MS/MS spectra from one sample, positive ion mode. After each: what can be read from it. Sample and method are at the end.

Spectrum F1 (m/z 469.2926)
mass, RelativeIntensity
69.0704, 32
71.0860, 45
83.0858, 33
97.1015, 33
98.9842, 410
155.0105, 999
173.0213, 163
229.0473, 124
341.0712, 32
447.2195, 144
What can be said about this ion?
[M+H]+ of LPG O-16:1, C22H45O8P. tR 6.8 min.
Peak assignments: 71.0860 C5H11+; 98.9842 H4O4P+; 155.0105 C3H8O5P+; 173.0213 C3H10O6P+; 229.0473 C6H14O7P+

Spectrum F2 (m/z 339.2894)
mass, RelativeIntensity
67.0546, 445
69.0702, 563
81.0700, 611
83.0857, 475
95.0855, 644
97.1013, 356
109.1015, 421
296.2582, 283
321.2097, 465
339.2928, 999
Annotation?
Unknown. tR 6.9 min.

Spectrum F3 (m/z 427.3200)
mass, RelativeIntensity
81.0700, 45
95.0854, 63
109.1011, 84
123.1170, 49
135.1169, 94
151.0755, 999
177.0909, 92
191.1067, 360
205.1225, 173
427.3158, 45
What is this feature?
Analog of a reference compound (CC(C)=CCCC(C)=CCCC(C)=CCC=C(C)CCc1cc(O)cc(O)c1O); mass difference +28.0313, +C2H4. 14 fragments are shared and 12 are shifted. Likely C28H42O3, observed as [M+H]+. Treat the relationship as a lead only. tR 6.9 min.
Peak assignments: 81.0700 C6H9+; 95.0854 C7H11+; 109.1011 C8H13+; 123.1170 C9H15+; 135.1169 C10H15+; 151.0755 C9H11O2+; 177.0909 C11H13O2+; 191.1067 C12H15O2+; 205.1225 C13H17O2+

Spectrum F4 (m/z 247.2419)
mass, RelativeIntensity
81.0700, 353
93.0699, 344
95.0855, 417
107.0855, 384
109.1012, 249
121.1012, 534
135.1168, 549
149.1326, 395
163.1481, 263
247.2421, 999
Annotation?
The ion is C18H31+. tR 6.9 min.
Peak assignments: 81.0700 C6H9+; 93.0699 C7H9+; 95.0855 C7H11+; 107.0855 C8H11+; 109.1012 C8H13+; 121.1012 C9H13+; 135.1168 C10H15+; 149.1326 C11H17+ (C7H14 lost); 163.1481 C12H19+ (C6H12 lost); 247.2421 C18H31+ precursor

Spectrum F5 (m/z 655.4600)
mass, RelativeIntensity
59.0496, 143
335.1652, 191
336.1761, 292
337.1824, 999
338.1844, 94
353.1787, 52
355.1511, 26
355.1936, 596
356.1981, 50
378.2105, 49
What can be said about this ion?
Unknown. tR 6.9 min.

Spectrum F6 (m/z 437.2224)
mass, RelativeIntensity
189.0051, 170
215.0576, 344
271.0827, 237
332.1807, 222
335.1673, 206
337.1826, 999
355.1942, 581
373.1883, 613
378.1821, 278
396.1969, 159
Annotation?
Unknown. tR 6.9 min.

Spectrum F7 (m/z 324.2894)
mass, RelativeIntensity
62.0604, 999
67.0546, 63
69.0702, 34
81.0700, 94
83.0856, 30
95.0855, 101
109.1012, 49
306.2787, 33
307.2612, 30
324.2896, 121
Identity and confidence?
[M+H]+ of NAE 18:2, C20H37NO2. tR 6.9 min.
Peak assignments: 62.0604 C2H8NO+; 67.0546 C5H7+; 81.0700 C6H9+; 95.0855 C7H11+; 109.1012 C8H13+; 324.2896 C20H38NO2+ precursor

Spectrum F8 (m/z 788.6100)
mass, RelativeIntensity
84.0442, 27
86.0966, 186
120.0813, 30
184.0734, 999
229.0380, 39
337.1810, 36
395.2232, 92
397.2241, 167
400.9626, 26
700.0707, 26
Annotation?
Unassigned. tR 6.9 min.

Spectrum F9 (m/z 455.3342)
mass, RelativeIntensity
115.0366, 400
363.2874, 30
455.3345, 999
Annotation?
The ion is C24H48NaO6+. tR 6.9 min.
Peak assignments: 115.0366 C3H8NaO3+; 363.2874 C21H40NaO3+ (C3H8O3 lost); 455.3345 C24H48NaO6+ precursor

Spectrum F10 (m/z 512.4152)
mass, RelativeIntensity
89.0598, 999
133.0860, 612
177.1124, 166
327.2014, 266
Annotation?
Ion C26H58NO8+, likely [M+NH4]+ of C26H54O8; structure open. tR 7.0 min.
Peak assignments: 89.0598 C4H9O2+; 133.0860 C6H13O3+; 177.1124 C8H17O4+; 327.2014 C14H31O8+
Structure candidates for C26H54O8 [M+NH4]+, most likely first: 0.30 Dodecylheptaglycol, CCCCCCCCCCCCOCCOCCOCCOCCOCCOCCOCCO; 0.05 CCCCCCCCCCC(C)OCCOCCOCCOCCOCCOCCOCCO (in silico); 0.65 something else

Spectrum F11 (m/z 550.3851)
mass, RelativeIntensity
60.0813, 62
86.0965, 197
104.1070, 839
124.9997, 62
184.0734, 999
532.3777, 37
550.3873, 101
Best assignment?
lysophosphatidylcholine; LPC 20:1; C28H56NO7P; [M+H]+. The chain is known only by its carbons and double bonds. tR 7.0 min.
Peak assignments: 60.0813 C3H10N+; 86.0965 C5H12N+; 104.1070 C5H14NO+; 124.9997 C2H6O4P+; 184.0734 C5H15NO4P+; 550.3873 C28H57NO7P+ precursor

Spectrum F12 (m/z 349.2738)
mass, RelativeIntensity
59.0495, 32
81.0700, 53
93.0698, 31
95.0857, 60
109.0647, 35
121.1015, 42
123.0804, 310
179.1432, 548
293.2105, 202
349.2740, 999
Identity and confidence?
The ion is C22H37O3+. tR 7.0 min.
Peak assignments: 59.0495 C3H7O+; 81.0700 C6H9+; 93.0698 C7H9+; 95.0857 C7H11+; 109.0647 C7H9O+; 121.1015 C9H13+; 123.0804 C8H11O+; 179.1432 C12H19O+; 293.2105 C18H29O3+ (C4H8 lost); 349.2740 C22H37O3+ precursor

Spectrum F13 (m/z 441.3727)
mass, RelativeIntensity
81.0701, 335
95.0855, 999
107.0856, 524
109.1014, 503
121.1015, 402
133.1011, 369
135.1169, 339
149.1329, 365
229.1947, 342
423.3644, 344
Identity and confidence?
The ion is C30H49O2+. tR 7.0 min.
Peak assignments: 81.0701 C6H9+; 95.0855 C7H11+; 107.0856 C8H11+; 109.1014 C8H13+; 121.1015 C9H13+; 133.1011 C10H13+; 135.1169 C10H15+; 149.1329 C11H17+; 229.1947 C17H25+; 423.3644 C30H47O+ (H2O lost)

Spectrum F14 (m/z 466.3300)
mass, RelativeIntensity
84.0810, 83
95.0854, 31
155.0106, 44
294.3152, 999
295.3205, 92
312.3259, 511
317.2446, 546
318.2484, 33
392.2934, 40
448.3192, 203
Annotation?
Ion C23H49NO6P+, likely [M+H]+ of C23H48NO6P; structure open. tR 7.0 min.
Peak assignments: 84.0810 C5H10N+; 155.0106 C3H8O5P+; 294.3152 C20H40N+; 312.3259 C20H42NO+; 448.3192 C23H47NO5P+ (H2O lost)

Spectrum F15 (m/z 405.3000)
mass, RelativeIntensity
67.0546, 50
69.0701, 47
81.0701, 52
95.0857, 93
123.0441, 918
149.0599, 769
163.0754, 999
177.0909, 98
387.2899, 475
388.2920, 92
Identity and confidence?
The ion is C25H41O4+. tR 7.1 min.
Peak assignments: 67.0546 C5H7+; 69.0701 C5H9+; 81.0701 C6H9+; 95.0857 C7H11+; 123.0441 C7H7O2+; 149.0599 C9H9O2+; 163.0754 C10H11O2+; 177.0909 C11H13O2+; 387.2899 C25H39O3+ (H2O lost)

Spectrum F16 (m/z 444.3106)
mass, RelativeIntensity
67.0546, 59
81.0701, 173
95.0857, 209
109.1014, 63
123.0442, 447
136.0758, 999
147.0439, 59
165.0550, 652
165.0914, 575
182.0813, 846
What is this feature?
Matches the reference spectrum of FA 18:2 amide of tyrosine: C27H41NO4, ion [M+H]+. tR 7.1 min.
Peak assignments: 67.0546 C5H7+; 81.0701 C6H9+; 95.0857 C7H11+; 109.1014 C8H13+; 123.0442 C7H7O2+; 136.0758 C8H10NO+; 147.0439 C9H7O2+; 165.0550 C9H9O3+; 165.0914 C10H13O2+; 182.0813 C9H12NO3+

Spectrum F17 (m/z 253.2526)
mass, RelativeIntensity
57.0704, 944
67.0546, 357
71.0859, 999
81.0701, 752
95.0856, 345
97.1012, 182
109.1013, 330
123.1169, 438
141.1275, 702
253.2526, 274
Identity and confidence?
The ion is C17H33O+. tR 7.1 min.
Peak assignments: 57.0704 C4H9+; 67.0546 C5H7+; 71.0859 C5H11+; 81.0701 C6H9+; 95.0856 C7H11+; 97.1012 C7H13+; 109.1013 C8H13+; 123.1169 C9H15+; 141.1275 C9H17O+; 253.2526 C17H33O+ precursor

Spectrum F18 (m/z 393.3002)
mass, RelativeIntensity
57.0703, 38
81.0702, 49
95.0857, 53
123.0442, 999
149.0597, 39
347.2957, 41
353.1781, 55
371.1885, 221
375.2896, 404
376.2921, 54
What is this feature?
Ion C24H41O4+, likely [M+H]+ of C24H40O4; structure open. tR 7.1 min.
Peak assignments: 81.0702 C6H9+; 95.0857 C7H11+; 123.0442 C7H7O2+; 347.2957 C23H39O2+ (CH2O2 lost); 375.2896 C24H39O3+ (H2O lost)
Structure candidates for C24H40O4 [M+H]+, most likely first: 0.07 O=C(O)CCCCCCCCCCCCCCCCCc1cc(O)cc(O)c1 (in silico); 0.06 Dihydromerulinic acid A, CCCCCCCCCCCCCCCCCc1cc(O)cc(O)c1C(=O)O; 0.03 18-(2,6-dihydroxyphenyl)octadecanoic acid, O=C(O)CCCCCCCCCCCCCCCCCc1c(O)cccc1O; 0.84 something else

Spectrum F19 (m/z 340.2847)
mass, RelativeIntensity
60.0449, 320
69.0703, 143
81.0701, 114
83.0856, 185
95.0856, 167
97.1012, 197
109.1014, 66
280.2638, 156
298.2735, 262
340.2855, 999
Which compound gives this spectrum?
The ion is C20H38NO3+. tR 7.1 min.
Peak assignments: 60.0449 C2H6NO+; 69.0703 C5H9+; 81.0701 C6H9+; 83.0856 C6H11+; 95.0856 C7H11+; 97.1012 C7H13+; 109.1014 C8H13+; 280.2638 C18H34NO+ (C2H4O2 lost); 298.2735 C18H36NO2+ (C2H2O lost); 340.2855 C20H38NO3+ precursor

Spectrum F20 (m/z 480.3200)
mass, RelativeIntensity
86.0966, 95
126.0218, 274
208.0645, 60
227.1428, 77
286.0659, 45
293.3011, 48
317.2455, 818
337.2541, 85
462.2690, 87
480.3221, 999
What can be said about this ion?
Not annotated. tR 7.2 min.

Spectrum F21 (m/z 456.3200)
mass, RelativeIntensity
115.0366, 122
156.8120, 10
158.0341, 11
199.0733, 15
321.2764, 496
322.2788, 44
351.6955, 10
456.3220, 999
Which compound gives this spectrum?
Unknown. tR 7.2 min.

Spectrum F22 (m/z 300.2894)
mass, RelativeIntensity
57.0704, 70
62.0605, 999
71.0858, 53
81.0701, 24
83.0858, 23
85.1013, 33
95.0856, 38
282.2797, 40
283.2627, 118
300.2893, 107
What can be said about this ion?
Palmitoylethanolamide, C18H37NO2, [M+H]+, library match (level 2). SMILES CCCCCCCCCCCCCCCC(=O)NCCO In shorthand, NAE 16:0. Branching and double-bond position are not determined by this spectrum. tR 7.2 min.
Peak assignments: 57.0704 C4H9+; 62.0605 C2H8NO+; 71.0858 C5H11+; 81.0701 C6H9+; 83.0858 C6H11+; 85.1013 C6H13+; 95.0856 C7H11+; 282.2797 C18H36NO+ (H2O lost); 283.2627 C18H35O2+ (NH3 lost); 300.2893 C18H38NO2+ precursor

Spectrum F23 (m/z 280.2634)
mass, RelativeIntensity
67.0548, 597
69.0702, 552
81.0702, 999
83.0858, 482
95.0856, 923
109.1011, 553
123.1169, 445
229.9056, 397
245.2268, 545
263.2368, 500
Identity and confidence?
The ion is C18H34NO+. tR 7.2 min.
Peak assignments: 67.0548 C5H7+; 69.0702 C5H9+; 81.0702 C6H9+; 83.0858 C6H11+; 95.0856 C7H11+; 109.1011 C8H13+; 123.1169 C9H15+; 245.2268 C18H29+ (H2O + NH3 lost); 263.2368 C18H31O+ (NH3 lost)

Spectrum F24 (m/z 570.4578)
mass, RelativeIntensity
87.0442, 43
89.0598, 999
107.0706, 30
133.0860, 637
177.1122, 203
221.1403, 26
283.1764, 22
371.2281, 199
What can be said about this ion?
Ion C29H64NO9+, likely [M+NH4]+ of C29H60O9; structure open. Likely class: Organooxygen compounds. tR 7.3 min.
Peak assignments: 87.0442 C4H7O2+; 89.0598 C4H9O2+; 133.0860 C6H13O3+; 177.1122 C8H17O4+; 371.2281 C16H35O9+
Structure candidates for C29H60O9 [M+NH4]+, most likely first: 0.26 CCCCCCCCCCCC(C)OCCOCCOCCOCCOCCOCCOCCOCCO; 0.14 CCCCCCCCCCCCCOCCOCCOCCOCCOCCOCCOCCOCCO; 0.04 CCCCCCCCCCC(CC)OCCOCCOCCOCCOCCOCCOCCOCCO (in silico); 0.03 CCCCCCC(CCCCCC)OCCOCCOCCOCCOCCOCCOCCOCCO (in silico); 0.53 something else

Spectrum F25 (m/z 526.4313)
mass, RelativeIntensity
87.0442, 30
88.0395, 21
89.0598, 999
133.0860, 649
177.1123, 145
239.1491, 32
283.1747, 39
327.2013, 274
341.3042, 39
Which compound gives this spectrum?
Ion C27H60NO8+, likely [M+NH4]+ of C27H56O8; structure open. tR 7.3 min.
Peak assignments: 327.2013 C14H31O8+
Structure candidates for C27H56O8 [M+NH4]+, most likely first: 0.19 CCCCCCCCCCCCCOCCOCCOCCOCCOCCOCCOCCO; 0.10 CCCCCCCCCCCC(C)OCCOCCOCCOCCOCCOCCOCCO (in silico); 0.71 something else

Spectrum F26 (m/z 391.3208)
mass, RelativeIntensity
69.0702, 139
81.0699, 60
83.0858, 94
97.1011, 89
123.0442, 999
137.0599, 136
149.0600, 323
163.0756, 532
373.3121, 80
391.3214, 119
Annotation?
The ion is C25H43O3+. Likely class: Fatty Acyls. tR 7.4 min.
Peak assignments: 69.0702 C5H9+; 81.0699 C6H9+; 83.0858 C6H11+; 97.1011 C7H13+; 123.0442 C7H7O2+; 137.0599 C8H9O2+; 149.0600 C9H9O2+; 163.0756 C10H11O2+; 373.3121 C25H41O2+ (H2O lost); 391.3214 C25H43O3+ precursor
Structure candidates for C25H42O3 [M+H]+, most likely first: 0.10 1-(3,5-dihydroxyphenyl)nonadecan-2-one, CCCCCCCCCCCCCCCCCC(=O)Cc1cc(O)cc(O)c1; 0.03 OCCCCCCCCCCC=CCCCCCCCc1cc(O)cc(O)c1 (in silico); 0.87 something else

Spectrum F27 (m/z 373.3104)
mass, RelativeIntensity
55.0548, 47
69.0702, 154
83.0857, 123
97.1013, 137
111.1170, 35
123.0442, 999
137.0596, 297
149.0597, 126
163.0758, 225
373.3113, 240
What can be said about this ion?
The ion is C25H41O2+. This ion alone may not settle the call. tR 7.4 min.
Peak assignments: 55.0548 C4H7+; 69.0702 C5H9+; 83.0857 C6H11+; 97.1013 C7H13+; 123.0442 C7H7O2+; 137.0596 C8H9O2+; 149.0597 C9H9O2+; 163.0758 C10H11O2+; 373.3113 C25H41O2+ precursor

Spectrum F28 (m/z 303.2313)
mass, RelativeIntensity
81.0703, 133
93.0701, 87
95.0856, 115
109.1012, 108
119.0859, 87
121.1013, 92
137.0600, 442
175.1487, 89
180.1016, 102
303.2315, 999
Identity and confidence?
The ion is C20H31O2+. tR 7.4 min.
Peak assignments: 81.0703 C6H9+; 93.0701 C7H9+; 95.0856 C7H11+; 109.1012 C8H13+; 119.0859 C9H11+; 121.1013 C9H13+; 137.0600 C8H9O2+; 175.1487 C13H19+; 303.2315 C20H31O2+ precursor

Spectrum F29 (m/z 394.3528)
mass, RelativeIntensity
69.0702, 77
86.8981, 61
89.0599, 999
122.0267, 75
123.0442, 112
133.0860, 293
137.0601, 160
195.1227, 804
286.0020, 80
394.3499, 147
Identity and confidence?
Ion C21H48NO5+, likely [M+NH4]+ of C21H44O5; structure open. tR 7.4 min.
Peak assignments: 69.0702 C5H9+; 195.1227 C8H19O5+; 394.3499 C21H48NO5+ precursor
Structure candidates for C21H44O5 [M+NH4]+, most likely first: 0.13 2-[2-[2-(2-tridecoxyethoxy)ethoxy]ethoxy]ethanol, CCCCCCCCCCCCCOCCOCCOCCOCCO; 0.06 2-[2-[2-(2-tridecan-7-yloxyethoxy)ethoxy]ethoxy]ethanol, CCCCCCC(CCCCCC)OCCOCCOCCOCCO; 0.04 CCCCCCCCCCCC(C)OCCOCCOCCOCCO (in silico); 0.77 something else

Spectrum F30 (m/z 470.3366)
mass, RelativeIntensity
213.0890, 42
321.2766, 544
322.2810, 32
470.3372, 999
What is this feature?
No annotation. tR 7.5 min.

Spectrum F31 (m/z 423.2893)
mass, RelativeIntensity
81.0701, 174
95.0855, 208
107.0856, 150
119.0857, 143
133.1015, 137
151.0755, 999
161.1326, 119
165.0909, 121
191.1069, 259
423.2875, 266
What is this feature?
The ion is C28H39O3+. tR 7.5 min.
Peak assignments: 81.0701 C6H9+; 95.0855 C7H11+; 107.0856 C8H11+; 119.0857 C9H11+; 133.1015 C10H13+; 151.0755 C9H11O2+; 161.1326 C12H17+; 165.0909 C10H13O2+; 191.1069 C12H15O2+; 423.2875 C28H39O3+ precursor

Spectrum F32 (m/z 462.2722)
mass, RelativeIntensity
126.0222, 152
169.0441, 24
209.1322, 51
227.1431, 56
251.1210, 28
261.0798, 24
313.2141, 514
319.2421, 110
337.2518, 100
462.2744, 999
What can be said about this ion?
Not annotated. tR 7.5 min.

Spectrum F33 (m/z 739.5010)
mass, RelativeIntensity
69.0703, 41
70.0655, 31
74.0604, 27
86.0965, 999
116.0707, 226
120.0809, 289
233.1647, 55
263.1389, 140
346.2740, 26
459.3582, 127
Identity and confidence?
Ion C42H67N4O7+, likely [M+H]+ of C42H66N4O7; structure open. tR 7.6 min.
Peak assignments: 69.0703 C5H9+; 86.0965 C5H12N+; 116.0707 C5H10NO2+; 120.0809 C8H10N+; 233.1647 C14H21N2O+; 263.1389 C14H19N2O3+; 459.3582 C28H47N2O3+
Structure candidates for C42H66N4O7 [M+H]+, most likely first: 0.18 CCCCCC=CCC=CCCCCCCCC(=O)NC(C(=O)NC(C(=O)NC(Cc1ccccc1)C(=O)N1CCCC1C(=O)O)C(C)CC)C(C)O (in silico); 0.82 something else

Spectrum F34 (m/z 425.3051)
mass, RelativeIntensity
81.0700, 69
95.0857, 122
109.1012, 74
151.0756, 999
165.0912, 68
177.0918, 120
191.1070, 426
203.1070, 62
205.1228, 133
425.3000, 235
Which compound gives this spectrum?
The ion is C28H41O3+. tR 7.6 min.
Peak assignments: 81.0700 C6H9+; 95.0857 C7H11+; 109.1012 C8H13+; 151.0756 C9H11O2+; 165.0912 C10H13O2+; 177.0918 C11H13O2+; 191.1070 C12H15O2+; 203.1070 C13H15O2+; 205.1228 C13H17O2+

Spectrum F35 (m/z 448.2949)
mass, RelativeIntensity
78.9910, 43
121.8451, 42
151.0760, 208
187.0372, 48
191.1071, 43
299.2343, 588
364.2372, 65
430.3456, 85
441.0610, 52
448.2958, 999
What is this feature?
Unassigned. tR 7.6 min.

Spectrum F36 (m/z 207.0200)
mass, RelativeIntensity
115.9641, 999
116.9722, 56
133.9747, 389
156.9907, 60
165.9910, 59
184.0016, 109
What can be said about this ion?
No confident match or formula. tR 7.7 min.

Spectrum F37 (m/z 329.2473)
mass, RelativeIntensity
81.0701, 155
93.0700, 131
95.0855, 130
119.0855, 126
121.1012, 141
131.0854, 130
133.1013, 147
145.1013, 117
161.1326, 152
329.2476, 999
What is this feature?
The ion is C22H33O2+. Likely class: Fatty Acyls. tR 7.7 min.
Peak assignments: 81.0701 C6H9+; 93.0700 C7H9+; 95.0855 C7H11+; 119.0855 C9H11+; 121.1012 C9H13+; 131.0854 C10H11+; 133.1013 C10H13+; 145.1013 C11H13+; 161.1326 C12H17+; 329.2476 C22H33O2+ precursor

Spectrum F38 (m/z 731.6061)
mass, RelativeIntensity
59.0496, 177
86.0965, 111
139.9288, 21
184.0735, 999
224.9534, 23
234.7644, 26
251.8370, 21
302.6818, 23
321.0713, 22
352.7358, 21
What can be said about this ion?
Level 3: SM 36:1;O2 | C41H83N2O6P | [M+H]+. tR 7.7 min.
Peak assignments: 59.0496 C3H7O+; 86.0965 C5H12N+; 184.0735 C5H15NO4P+

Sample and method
Organism or sample type: Mus musculus
Mass spectrometer: Q Exactive
Run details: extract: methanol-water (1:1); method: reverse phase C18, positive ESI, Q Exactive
Dataset: ABX 3D Mouse Plates 1-16
Repository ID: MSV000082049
